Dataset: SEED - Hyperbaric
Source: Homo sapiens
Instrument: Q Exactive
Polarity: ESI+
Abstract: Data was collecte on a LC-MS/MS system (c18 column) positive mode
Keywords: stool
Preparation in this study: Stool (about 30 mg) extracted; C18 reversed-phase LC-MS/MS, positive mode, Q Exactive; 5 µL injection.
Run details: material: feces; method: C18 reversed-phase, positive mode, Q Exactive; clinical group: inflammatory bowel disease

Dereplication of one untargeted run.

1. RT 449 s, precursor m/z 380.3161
(55.055,4)
(67.055,5) C5H7+
(72.081,100) C4H10N+
(81.070,7) C6H9+
(90.977,11)
(95.085,6) C7H11+
(107.967,8)
(109.101,4) C8H13+
(118.086,83) C5H12NO2+
(158.964,4)
(334.309,6)
-> C23H42NO3+; most likely C23H41NO3 as [M+H]+. No structure assigned. Confidence 0.96.

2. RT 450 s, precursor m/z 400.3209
(67.055,2)
(69.070,2)
(81.070,4) C6H9+
(93.070,2) C7H9+
(95.085,5) C7H11+
(109.101,2) C8H13+
(121.065,100) C8H9O+
(122.068,4)
(138.091,27) C8H12NO+
(400.321,10) C26H42NO2+ (precursor)
-> Lipid FA 18:2 amide of tyramine (C26H41NO2, [M+H]+), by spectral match. The spectrum does not separate it from *NCc1cccc(OC)c1 with * = one 18:2 acyl chain.

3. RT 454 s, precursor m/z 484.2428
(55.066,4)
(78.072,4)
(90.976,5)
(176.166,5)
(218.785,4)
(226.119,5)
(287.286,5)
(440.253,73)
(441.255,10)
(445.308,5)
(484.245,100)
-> No confident match or formula.

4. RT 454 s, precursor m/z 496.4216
(75.912,3)
(79.942,3)
(89.060,100)
(91.052,3)
(108.915,4)
(133.086,65)
(177.113,14)
(205.008,4)
(283.175,47) C12H27O7+
-> C26H58NO7+; most likely C26H54O7 as [M+NH4]+. No structure assigned. Confidence 0.91.
Structure candidates for C26H54O7 [M+NH4]+, most likely first: 0.30 3,6,9,12,15,18-Hexaoxadotriacontan-1-ol, CCCCCCCCCCCCCCOCCOCCOCCOCCOCCOCCO; 0.07 CCCCCCCCCCCCC(C)OCCOCCOCCOCCOCCOCCO (in silico); 0.63 something else

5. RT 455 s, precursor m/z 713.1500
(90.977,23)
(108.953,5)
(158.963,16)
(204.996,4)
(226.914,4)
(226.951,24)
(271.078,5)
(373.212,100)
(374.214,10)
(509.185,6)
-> Unknown.

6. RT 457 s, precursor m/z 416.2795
(55.055,29) C4H7+
(57.070,15) C4H9+
(67.055,28) C5H7+
(69.070,58) C5H9+
(81.070,52) C6H9+
(83.086,40) C6H11+
(93.070,16) C7H9+
(95.086,58) C7H11+
(97.101,27) C7H13+
(105.070,8) C8H9+
(107.086,13) C8H11+
(109.101,36) C8H13+
(111.117,9) C8H15+
(119.086,11) C9H11+
(121.101,12) C9H13+
(123.117,14) C9H15+
(133.101,13) C10H13+
(135.116,8) C10H15+
(136.039,100) C7H6NO2+
(147.117,10) C11H15+
(149.132,9) C11H17+
(152.034,26) C7H6NO3+
(154.050,68) C7H8NO3+
(161.133,8) C12H17+
(180.029,9) C8H6NO4+
(218.081,7) C12H12NO3+
(222.076,12) C11H12NO4+
(236.092,12) C12H14NO4+
(245.226,14) C18H29+
(250.107,14) C13H16NO4+
(263.237,10) C18H31O+
(264.123,13) C14H18NO4+
(278.138,10) C15H20NO4+
(306.169,8) C17H24NO4+
(349.212,12)
(416.279,31) C25H38NO4+ (precursor)
-> C25H38NO4+; most likely C25H37NO4 as [M+H]+. No structure assigned. Confidence 0.89.

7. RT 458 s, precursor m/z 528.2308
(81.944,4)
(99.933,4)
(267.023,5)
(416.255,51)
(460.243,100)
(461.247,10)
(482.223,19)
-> No annotation.

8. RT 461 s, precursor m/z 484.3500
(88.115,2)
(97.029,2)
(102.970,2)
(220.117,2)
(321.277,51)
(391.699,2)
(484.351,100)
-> No confident match or formula.

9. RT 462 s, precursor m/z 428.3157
(95.086,5) C7H11+
(104.992,7)
(109.101,2) C8H13+
(120.081,100) C8H10N+
(166.086,74) C9H12NO2+
(167.089,3)
(327.227,14)
(387.248,11)
-> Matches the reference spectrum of FA 18:2 amide of phenylalanine: C27H41NO3, ion [M+H]+.

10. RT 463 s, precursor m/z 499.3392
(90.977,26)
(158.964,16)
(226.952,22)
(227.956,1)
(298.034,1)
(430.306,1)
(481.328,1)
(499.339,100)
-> No annotation.

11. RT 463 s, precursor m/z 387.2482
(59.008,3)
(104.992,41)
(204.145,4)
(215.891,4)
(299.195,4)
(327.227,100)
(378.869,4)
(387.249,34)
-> Unassigned.

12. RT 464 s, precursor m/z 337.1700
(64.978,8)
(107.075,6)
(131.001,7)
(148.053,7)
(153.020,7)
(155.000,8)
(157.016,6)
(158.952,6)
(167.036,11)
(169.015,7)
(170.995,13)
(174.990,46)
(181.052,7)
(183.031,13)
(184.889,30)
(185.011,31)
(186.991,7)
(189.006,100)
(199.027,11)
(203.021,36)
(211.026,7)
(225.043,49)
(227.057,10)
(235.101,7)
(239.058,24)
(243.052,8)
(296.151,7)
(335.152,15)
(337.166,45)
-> No confident match or formula.
